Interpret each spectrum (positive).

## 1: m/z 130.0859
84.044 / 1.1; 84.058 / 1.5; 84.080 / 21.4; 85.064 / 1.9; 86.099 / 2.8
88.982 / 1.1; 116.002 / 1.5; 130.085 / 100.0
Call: Likely formula C6H11NO2 ([M+H]+, ion C6H12NO2+). Class: Carboxylic acids and derivatives. RT = 18 s.
Ranked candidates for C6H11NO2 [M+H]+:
- 0.19 Pipecolic acid, O=C(O)C1CCCCN1
- 0.05 N-Methyl-L-proline, CN1CCCC1C(=O)O
- 0.03 cycloleucine, NC1(C(=O)O)CCCC1
- 0.73 not listed
Peak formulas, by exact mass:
- 84.044: C4H6NO+ (C2H6O lost)
- 84.080: C5H10N+ (CH2O2 lost)
- 85.064: C5H9O+ (CH3NO lost)
- 130.085: C6H12NO2+ (precursor)

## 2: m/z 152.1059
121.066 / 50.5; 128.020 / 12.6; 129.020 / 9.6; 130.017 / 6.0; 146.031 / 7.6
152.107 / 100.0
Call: The ion is C9H14NO+. RT = 34 s.
Peak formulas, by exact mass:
- 121.066: C8H9O+ (CH5N lost)
- 152.107: C9H14NO+ (precursor)

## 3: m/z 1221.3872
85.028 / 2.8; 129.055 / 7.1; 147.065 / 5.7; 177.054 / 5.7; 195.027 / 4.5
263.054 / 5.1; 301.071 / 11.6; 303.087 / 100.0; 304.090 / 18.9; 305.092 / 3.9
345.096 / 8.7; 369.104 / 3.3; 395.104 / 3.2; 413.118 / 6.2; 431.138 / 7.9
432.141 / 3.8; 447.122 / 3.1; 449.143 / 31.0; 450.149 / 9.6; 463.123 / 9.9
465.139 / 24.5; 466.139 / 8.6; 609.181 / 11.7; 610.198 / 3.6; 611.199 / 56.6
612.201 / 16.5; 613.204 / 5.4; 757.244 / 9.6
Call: The ion is C56H69O30+. Class: Flavonoids. RT = 167 s.
Peak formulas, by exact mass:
- 129.055: C6H9O3+
- 147.065: C6H11O4+
- 177.054: C10H9O3+
- 195.027: C9H7O5+
- 263.054: C13H11O6+
- 301.071: C16H13O6+
- 303.087: C16H15O6+
- 345.096: C18H17O7+
- 413.118: C29H17O3+
- 431.138: C15H27O14+
- 449.143: C22H25O10+
- 463.123: C22H23O11+
- 465.139: C22H25O11+

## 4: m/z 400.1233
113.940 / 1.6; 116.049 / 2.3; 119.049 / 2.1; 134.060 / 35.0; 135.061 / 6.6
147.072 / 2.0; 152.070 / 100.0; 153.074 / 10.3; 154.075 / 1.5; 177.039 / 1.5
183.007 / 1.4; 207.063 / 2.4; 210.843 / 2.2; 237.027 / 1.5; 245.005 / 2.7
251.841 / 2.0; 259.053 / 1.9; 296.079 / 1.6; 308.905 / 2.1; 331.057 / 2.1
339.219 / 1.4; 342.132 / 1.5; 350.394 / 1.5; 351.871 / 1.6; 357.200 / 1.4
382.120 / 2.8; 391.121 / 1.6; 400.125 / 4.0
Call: Likely formula C17H21NO10 ([M+H]+, ion C17H22NO10+). RT = 174 s.
Ranked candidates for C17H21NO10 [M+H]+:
- 0.14 CNc1ccccc1C(=O)OC1OC(COC(=O)CC(=O)O)C(O)C(O)C1O (in silico)
- 0.86 not listed
Peak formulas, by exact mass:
- 134.060: C8H8NO+
- 152.070: C8H10NO2+
- 400.125: C17H22NO10+ (precursor)

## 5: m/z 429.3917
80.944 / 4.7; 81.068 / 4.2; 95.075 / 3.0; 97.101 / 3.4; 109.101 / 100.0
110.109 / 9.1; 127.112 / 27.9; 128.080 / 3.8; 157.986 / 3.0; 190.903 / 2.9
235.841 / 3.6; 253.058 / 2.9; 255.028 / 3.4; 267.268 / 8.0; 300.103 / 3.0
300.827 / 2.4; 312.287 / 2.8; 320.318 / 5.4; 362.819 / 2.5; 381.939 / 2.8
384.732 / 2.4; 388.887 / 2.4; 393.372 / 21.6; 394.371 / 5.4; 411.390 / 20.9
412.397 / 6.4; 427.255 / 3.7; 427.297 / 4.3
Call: Likely formula C26H52O4 ([M+H]+, ion C26H53O4+). Class: Fatty Acyls. RT = 685 s.
Peak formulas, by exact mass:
- 81.068: C6H9+
- 109.101: C8H13+
- 127.112: C8H15O+
- 267.268: C18H35O+ (C8H18O3 lost)
- 393.372: C26H49O2+ (2 H2O lost)

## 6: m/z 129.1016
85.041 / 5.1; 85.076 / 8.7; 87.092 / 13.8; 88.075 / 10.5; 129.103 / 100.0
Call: The ion is C6H13N2O+. RT = 876 s.
Peak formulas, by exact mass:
- 85.076: C4H9N2+ (C2H4O lost)
- 87.092: C4H11N2+ (C2H2O lost)
- 88.075: C4H10NO+ (C2H3N lost)
- 129.103: C6H13N2O+ (precursor)

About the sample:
Sample origin: Citrus sinensis
Acquired on: maXis 4G
Preparation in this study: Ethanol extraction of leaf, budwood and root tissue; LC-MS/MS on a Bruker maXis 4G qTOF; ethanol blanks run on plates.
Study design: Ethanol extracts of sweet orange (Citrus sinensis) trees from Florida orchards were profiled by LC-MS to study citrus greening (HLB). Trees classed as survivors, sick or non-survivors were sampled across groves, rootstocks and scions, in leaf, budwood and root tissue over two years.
Setting: orchard grove
Disease rating: 3.5
Extract: ethanol
Genotype: rootstock Sour Orange
Health: Sick
Material: Leaf
Strain: Parson Brown scion
Data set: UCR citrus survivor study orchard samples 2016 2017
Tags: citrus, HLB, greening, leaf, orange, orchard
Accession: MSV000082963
